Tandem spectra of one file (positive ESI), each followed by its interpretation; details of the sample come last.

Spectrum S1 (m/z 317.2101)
strong (>30%): 55.0555 67.0544 [C5H7+] 79.0537 [C6H7+] 81.0694 [C6H9+] 91.0537 [C7H7+] 105.0689 [C8H9+] 167.0851 [C13H11+] 179.0853
medium (5-30%): 51.0230 [C4H3+] 65.0385 [C5H5+] 93.0690 [C7H9+] 95.0898 97.0657 [C6H9O+] 103.9027 117.0680 117.9296 163.1101 226.1686
Call: Composition C20H29O3+; not identified further. Confidence 0.92. Observed at 3.8 min.
Possible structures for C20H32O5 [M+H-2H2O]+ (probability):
  PGI2, CCCCCC(O)C=CC1C(O)CC2OC(=CCCCC(=O)O)CC21: 0.25
  Prostaglandin H2, CCCCCC(O)C=CC1C2CC(OO2)C1CC=CCCCC(=O)O: 0.04
  not listed: 0.71

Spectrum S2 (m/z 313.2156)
strong (>30%): 55.9337 58.0667 59.0500 [C3H7O+] 93.0710 95.0863 [C7H11+] 141.0690 [C11H9+] 143.0863 [C11H11+] 147.1168 [C11H15+] 156.0937 [C12H12+•] 157.0642 [C11H9O+] 159.0787 165.0683 169.1006 [C13H13+] 171.0800 [C12H11O+] 187.1117 [C13H15O+] 188.0878 213.1259 223.1456
Call: Composition C21H29O2+; not identified further. Confidence 0.98. Observed at 4.8 min.

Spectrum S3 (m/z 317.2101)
strong (>30%): 59.0489 [C3H7O+] 77.0380 [C6H5+] 78.0411 91.0539 [C7H7+] 105.0682
medium (5-30%): 67.0545 [C5H7+] 79.0551 [C6H7+] 93.0714 145.1013 [C11H13+] 149.0924 159.0789 161.1215 165.0715 168.0858 184.0889 [C13H12O+•] 241.1171
weak (<5%): 128.0643 157.1019 [C12H13+]
Call: Composition C20H29O3+; not identified further. Confidence 0.93. Observed at 4.0 min.

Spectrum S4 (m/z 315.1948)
strong (>30%): 55.0539 [C4H7+] 77.0390 [C6H5+] 79.0534 [C6H7+] 81.0698 [C6H9+] 91.0534 [C7H7+] 105.0694 [C8H9+] 117.0699 [C9H9+] 122.1051 128.0640 129.0691 [C10H9+] 131.0853 [C10H11+] 133.1018 [C10H13+] 142.0782 [C11H10+•]
medium (5-30%): 95.0867 157.0630 169.0631 171.0819 199.0971
Call: Composition C20H27O3+; not identified further. Confidence 1.00. Observed at 4.2 min.

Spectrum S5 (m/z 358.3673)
strong (>30%): 57.0705 [C4H9+] 70.0647 88.0748
medium (5-30%): 55.0528 58.0643 69.0698 [C5H9+] 102.0902 185.0931 201.1317 293.0833 322.3471 [C22H44N+ (2 H2O lost)]
weak (<5%): 71.0857 [C5H11+] 106.0850 260.1605
Call: Composition C22H48NO2+; not identified further. Confidence 1.00. Observed at 3.8 min.

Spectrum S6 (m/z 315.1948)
strong (>30%): 187.1119 [C13H15O+]
medium (5-30%): 69.0699 [C5H9+] 95.0832 133.0996 139.0717 149.0966 [C10H13O+] 159.0780 163.1109 [C11H15O+] 188.1142 199.1162 215.1425 [C15H19O+] 227.1408 271.2069 [C19H27O+ (CO2 lost)] 272.2036 273.1455 274.1884 297.1790 315.1980 [C20H27O3+ precursor]
Call: Likely formula C20H26O3 ([M+H]+, ion C20H27O3+). Confidence 0.90. Observed at 4.3 min.
Possible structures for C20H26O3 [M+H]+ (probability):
  CC(C)c1ccc2c(c1)C(=O)CC1C(C)(C(=O)O)CCCC21C: 0.43
  CCc1c(C)ccc2c1C(=O)CC1C(C)(C(=O)O)CCCC21C: 0.04
  not listed: 0.53

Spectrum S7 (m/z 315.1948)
strong (>30%): 106.0709 107.0857 [C8H11+] 117.0691 [C9H9+] 119.0848 [C9H11+] 129.0679 163.1121 [C11H15O+] 164.1127 187.1123 [C13H15O+] 213.1266 [C15H17O+]
medium (5-30%): 105.0685 109.0993 121.0644 [C8H9O+] 133.0677 145.0625 172.0874 [C12H12O+•] 181.1002 [C14H13+] 188.1126 256.1786
Call: Composition C20H27O3+; not identified further. Confidence 0.99. Observed at 3.2 min.

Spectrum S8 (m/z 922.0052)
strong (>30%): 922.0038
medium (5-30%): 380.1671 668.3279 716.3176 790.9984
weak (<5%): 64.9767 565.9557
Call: Unknown. Observed at 3.9 min.

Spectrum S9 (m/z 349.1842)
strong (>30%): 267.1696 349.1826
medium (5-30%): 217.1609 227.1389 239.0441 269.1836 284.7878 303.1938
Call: No confident match or formula. Observed at 3.1 min.

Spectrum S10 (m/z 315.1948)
strong (>30%): 161.1331 [C12H17+] 187.1113 [C13H15O+]
medium (5-30%): 69.0701 [C5H9+] 131.0853 [C10H11+] 147.1164 [C11H15+] 149.0926 159.1158 [C12H15+] 185.1298 189.0907 [C12H13O2+] 211.1500 215.1412 227.1418 [C16H19O+ (C4H8O2 lost)] 228.1424 242.8746 271.2071 272.2092 299.2012 315.1902
Call: Composition C20H27O3+; not identified further. Confidence 1.00. Observed at 3.6 min.
Possible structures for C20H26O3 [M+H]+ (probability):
  CC(C)c1ccc2c(c1)C(=O)CC1C(C)(C(=O)O)CCCC21C: 0.13
  not listed: 0.87

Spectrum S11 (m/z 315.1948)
strong (>30%): 56.0589 67.0548 [C5H7+] 91.0542 [C7H7+] 93.0704 [C7H9+] 105.0326 [C7H5O+] 105.0687 117.0682
medium (5-30%): 95.0861 [C7H11+] 107.0861 [C8H11+] 115.0539 [C9H7+] 120.0877 128.0644 129.0691 [C10H9+] 135.0841 157.0639 [C11H9O+] 185.0934 187.1072 197.1339
Call: Composition C20H27O3+; not identified further. Confidence 0.93. Observed at 4.6 min.

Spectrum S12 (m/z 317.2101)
strong (>30%): 79.0532 [C6H7+] 91.0535 [C7H7+] 93.0700 [C7H9+] 144.0862
medium (5-30%): 67.0531 95.0855 [C7H11+] 105.0676 123.8946 128.0595 138.9071 165.0672 173.0817 180.0904 185.0972 227.1448
weak (<5%): 79.0770
Call: Composition C20H29O3+; not identified further. Confidence 0.91. Observed at 3.4 min.

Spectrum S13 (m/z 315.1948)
strong (>30%): 58.0647 77.0386 [C6H5+] 79.0544 [C6H7+] 84.9572 91.0545 [C7H7+] 105.0708 129.0701 [C10H9+] 130.0784 [C10H10+•] 131.0858 [C10H11+] 152.0565 179.0820
medium (5-30%): 95.0835 107.0835 115.0537 [C9H7+] 117.0689 [C9H9+] 128.0618 [C10H8+•] 171.0810 [C12H11O+] 185.0978
Call: Composition C20H27O3+; not identified further. Confidence 0.99. Observed at 4.0 min.

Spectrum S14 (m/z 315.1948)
strong (>30%): 55.0548 [C4H7+] 57.0340 [C3H5O+] 58.0649 77.0382 [C6H5+] 79.0532 [C6H7+] 91.0538 [C7H7+] 117.0692 [C9H9+] 128.0600 131.0859 [C10H11+] 159.1133
medium (5-30%): 71.0498 [C4H7O+] 93.0699 [C7H9+] 119.0846 [C9H11+] 140.0558 145.0633 145.0984 155.0834 165.0680
Call: Composition C20H27O3+; not identified further. Confidence 1.00. Observed at 4.4 min.

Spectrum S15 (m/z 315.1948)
strong (>30%): 55.0544 [C4H7+] 67.0546 [C5H7+] 79.0550 [C6H7+] 91.0539 [C7H7+] 105.0694 [C8H9+] 108.0885 115.0540 [C9H7+] 116.0600 120.0884 128.0618 [C10H8+•] 129.0681 141.0701 [C11H9+] 155.0833 157.1008 [C12H13+] 166.0732
medium (5-30%): 106.0766 [C8H10+•] 180.0942 [C14H12+•] 184.8985
Call: Composition C20H27O3+; not identified further. Confidence 0.98. Observed at 3.6 min.

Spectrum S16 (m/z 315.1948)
strong (>30%): 65.0381 [C5H5+] 69.0688 [C5H9+] 77.0381 [C6H5+] 79.0540 [C6H7+] 104.0599 117.0717 119.0736 127.0522 129.0689 [C10H9+] 131.0853 [C10H11+] 143.0865 144.0938 [C11H12+•] 157.0659 157.0935 159.0779 171.0813 [C12H11O+]
medium (5-30%): 158.0956 194.1073
Call: Composition C20H27O3+; not identified further. Confidence 0.99. Observed at 3.2 min.

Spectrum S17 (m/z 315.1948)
strong (>30%): 55.0545 [C4H7+] 56.0569 67.0532 [C5H7+] 117.0705 [C9H9+] 121.0993 131.0848 [C10H11+] 145.0643 [C10H9O+] 148.1187 171.0809 [C12H11O+] 173.1280 187.1112 [C13H15O+]
medium (5-30%): 58.0644 79.0514 142.0746 143.0859 [C11H11+] 147.0800 [C10H11O+] 155.0824 250.1315
Call: Likely formula C20H26O3 ([M+H]+, ion C20H27O3+). Confidence 0.90. Observed at 2.9 min.
Possible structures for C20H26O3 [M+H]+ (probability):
  CC(C)c1ccc2c(c1)C(=O)CC1C(C)(C(=O)O)CCCC21C: 0.31
  not listed: 0.69

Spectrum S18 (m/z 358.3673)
strong (>30%): 57.0704 [C4H9+] 70.0646 [C4H8N+] 88.0750 [C4H10NO+]
medium (5-30%): 71.0856 [C5H11+] 106.0849 119.0489 146.0256 340.3559 [C22H46NO+ (H2O lost)]
weak (<5%): 55.0539 [C4H7+] 60.0457 314.1890 341.3568 358.3645 [C22H48NO2+ precursor]
Call: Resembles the [M+H]+ spectrum of Lauryldiethanolamine (CCCCCCCCCCCCN(CCO)CCO, m/z 274.2741); the precursor differs by +C6H12. Likely C22H47NO2, observed as [M+H]+. Likely change: C6H12 more (longer chain). The link is tentative. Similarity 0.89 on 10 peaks. Observed at 3.8 min.

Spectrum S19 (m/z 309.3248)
strong (>30%): 84.0676 97.0762 [C5H9N2+]
medium (5-30%): 56.0489 [C3H6N+] 56.0563 139.1204 165.0713 248.8238
weak (<5%): 155.8805 223.2130
Call: Likely formula C20H40N2 ([M+H]+, ion C20H41N2+). Confidence 0.94. Observed at 3.9 min.
Possible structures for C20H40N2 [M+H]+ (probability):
  2-heptadecyl-4,5-dihydro-1H-imidazole, CCCCCCCCCCCCCCCCCC1=NCCN1: 0.47
  2-(15-methylhexadecyl)-4,5-dihydro-1H-imidazole, CC(C)CCCCCCCCCCCCCCC1=NCCN1: 0.13
  not listed: 0.40

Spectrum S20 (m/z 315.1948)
strong (>30%): 55.0536 [C4H7+] 79.0528 83.0851 [C6H11+] 93.0706 [C7H9+] 95.0856 [C7H11+] 105.0708 [C8H9+] 107.0856 [C8H11+] 115.0540 [C9H7+] 121.0644 [C8H9O+] 129.0692 [C10H9+] 142.0347 145.0662 147.0797 [C10H11O+] 161.0961 [C11H13O+] 171.0800 [C12H11O+] 173.0944 175.1114 [C12H15O+] 187.1079
Call: Composition C20H27O3+; not identified further. Confidence 0.99. Observed at 3.2 min.

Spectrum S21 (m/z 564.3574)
strong (>30%): 89.0595 [C4H9O2+] 133.0840
medium (5-30%): 131.0683 253.1565 269.1774 [C18H23NO+•]
Call: Composition C24H54NO13+; not identified further. Confidence 0.98. Observed at 5.0 min.

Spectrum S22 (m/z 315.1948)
strong (>30%): 79.0543 [C6H7+] 82.0724 91.0534 [C7H7+] 105.0321 105.0705 [C8H9+] 117.0666 128.0622 [C10H8+•] 130.0696 141.0686 143.0860 [C11H11+] 144.0935 [C11H12+•] 155.0821 165.0697 [C13H9+] 167.0865 175.8878 182.1091 [C14H14+•]
medium (5-30%): 133.1000 157.0628
Call: Composition C20H27O3+; not identified further. Confidence 0.99. Observed at 3.8 min.

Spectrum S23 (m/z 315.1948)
strong (>30%): 55.0542 [C4H7+] 79.0548 [C6H7+] 91.0538 [C7H7+] 92.0565 93.0684 128.0606 141.0694 [C11H9+] 167.0831 171.0803 [C12H11O+] 228.1364
medium (5-30%): 117.0696 [C9H9+] 118.0761 159.0766 169.0597 171.1171 [C13H15+] 172.0867 181.1015 [C14H13+] 197.1300
Call: Composition C20H27O3+; not identified further. Confidence 0.93. Observed at 3.6 min.
Possible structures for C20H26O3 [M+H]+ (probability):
  6-OxiraneBoldenone(MixtureofDiastereomers), CC12C=CC(=O)C=C1C1(CO1)CC1C2CCC2(C)C(O)CCC12: 0.13
  C#CC1(O)CCC2C3CCC4=CC(=O)CCC4(O)C3CCC21C: 0.06
  not listed: 0.81

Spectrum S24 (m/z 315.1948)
strong (>30%): 187.1111 [C13H15O+]
medium (5-30%): 125.0940 145.0639 [C10H9O+] 145.1009 [C11H13+] 151.1505 159.1168 [C12H15+] 188.1163 209.1300 214.1304 215.1440 [C15H19O+] 253.1938 [C19H25+ (CH2O3 lost)] 269.1910 [C19H25O+ (CH2O2 lost)] 315.1968 [C20H27O3+ precursor]
weak (<5%): 121.1019 [C9H13+] 169.1002 213.1281 [C15H17O+] 241.1929 251.1800
Call: Likely formula C20H26O3 ([M+H]+, ion C20H27O3+). Confidence 0.90. Observed at 4.4 min.
Possible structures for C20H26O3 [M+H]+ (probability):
  CC(C)c1ccc2c(c1)C(=O)CC1C(C)(C(=O)O)CCCC21C: 0.43
  CC(C)c1ccc2c(c1)C(=O)CC1C(C)(OC=O)CCCC21C: 0.25
  not listed: 0.32

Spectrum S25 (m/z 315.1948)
strong (>30%): 55.0182 [C3H3O+] 55.0541 [C4H7+] 77.0392 [C6H5+] 80.0569 91.0541 [C7H7+] 93.0694 [C7H9+] 105.0686 115.0542 [C9H7+] 129.0692 [C10H9+] 143.0838 171.0787 179.0863 196.1114
medium (5-30%): 69.0687 130.0763 133.0642 [C9H9O+] 141.0690 [C11H9+] 197.0954 [C14H13O+]
Call: Composition C20H27O3+; not identified further. Confidence 0.94. Observed at 3.8 min.

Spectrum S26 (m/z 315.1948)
strong (>30%): 61.0278 [C2H5O2+] 67.0540 [C5H7+] 77.0389 [C6H5+] 84.9578 91.0538 [C7H7+] 105.0693 [C8H9+] 115.0546 [C9H7+] 117.0717 127.0534 [C10H7+] 131.0845 [C10H11+] 169.0973 171.0792
medium (5-30%): 59.0477 79.0536 [C6H7+] 130.0741 147.1140 172.0812 184.1208
Call: Composition C20H27O3+; not identified further. Confidence 0.99. Observed at 3.3 min.

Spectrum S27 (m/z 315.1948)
strong (>30%): 67.0539 [C5H7+] 91.0541 [C7H7+] 92.0564 105.0680 128.0609 129.0690 [C10H9+] 133.1002 [C10H13+] 163.0997
medium (5-30%): 55.0553 57.0327 [C3H5O+] 79.0528 81.0687 87.0438 [C4H7O2+] 115.0551 [C9H7+] 130.0766 [C10H10+•] 142.0747 172.0874 [C12H12O+•] 189.0805
Call: Composition C20H27O3+; not identified further. Confidence 0.99. Observed at 3.6 min.

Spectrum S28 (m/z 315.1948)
strong (>30%): 55.0539 [C4H7+] 91.0536 [C7H7+] 95.0831 105.0701 [C8H9+] 143.0828 155.0845 [C12H11+] 200.1185 [C14H16O+•]
medium (5-30%): 55.0178 [C3H3O+] 79.0533 [C6H7+] 93.0692 [C7H9+] 94.0762 103.0538 [C8H7+] 128.0629 [C10H8+•] 129.0692 [C10H9+] 135.0786 142.0774 [C11H10+•] 159.1103 201.8860
Call: Composition C20H27O3+; not identified further. Confidence 0.99. Observed at 3.0 min.

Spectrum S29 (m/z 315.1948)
strong (>30%): 187.1110 [C13H15O+] 271.2056 [C19H27O+ (CO2 lost)]
medium (5-30%): 93.0677 111.1168 [C8H15+] 119.0854 [C9H11+] 150.0994 163.1147 183.1070 188.1144 188.1526 189.1153 193.1201 199.1102 209.1337 227.1398 229.1604 298.1802 315.1955 [C20H27O3+ precursor]
Call: Likely formula C20H26O3 ([M+H]+, ion C20H27O3+). Confidence 0.95. Observed at 4.4 min.
Possible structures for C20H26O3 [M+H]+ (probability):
  CC(C)c1ccc2c(c1)C(=O)CC1C(C)(C(=O)O)CCCC21C: 0.43
  CCc1c(C)ccc2c1C(=O)CC1C(C)(C(=O)O)CCCC21C: 0.05
  not listed: 0.52

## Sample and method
Mass spectrometer: 6545 Q-TOF LC/MS
Study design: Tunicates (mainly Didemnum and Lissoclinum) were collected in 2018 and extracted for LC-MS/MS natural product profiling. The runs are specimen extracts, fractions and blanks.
Run type: blank
Method: Agilent 6545 Q-TOF LC/MS
Dataset: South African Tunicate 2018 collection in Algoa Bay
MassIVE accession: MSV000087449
